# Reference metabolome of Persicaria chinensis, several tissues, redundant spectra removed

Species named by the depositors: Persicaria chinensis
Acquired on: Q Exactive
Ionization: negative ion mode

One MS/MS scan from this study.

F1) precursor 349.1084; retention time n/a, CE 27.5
93.0347=9 [C6H5O-]
96.9602=5
117.0348=17 [C8H5O-]
119.0504=100 [C8H7O-]
120.0536=5
143.0504=12 [C10H7O-]
145.0297=44 [C9H5O2-]
157.0661=5
159.0816=14
185.0609=22
187.0403=4 [C11H7O3- (C10H10O2 lost)]
203.0716=5 [C12H11O3- (C9H6O2 lost)]
229.0509=5 [C13H9O4- (C8H8O lost)]
237.0924=18 [C16H13O2- (C5H4O3 lost)]
305.1186=23
307.0978=16 [C19H15O4- (C2H2O lost)]
349.1081=9 [precursor]
Assignment: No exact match. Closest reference: 4-hydroxy-6-(4-hydroxyphenyl)hexa-3,5-dien-2-one, CC(=O)C=C(O)C=Cc1ccc(O)cc1 ([M-H]- 203.0714), shifted by +146.0368 (+C9H6O2). Ion C21H17O5-, neutral C21H18O5. The formula is firmer than the structure.
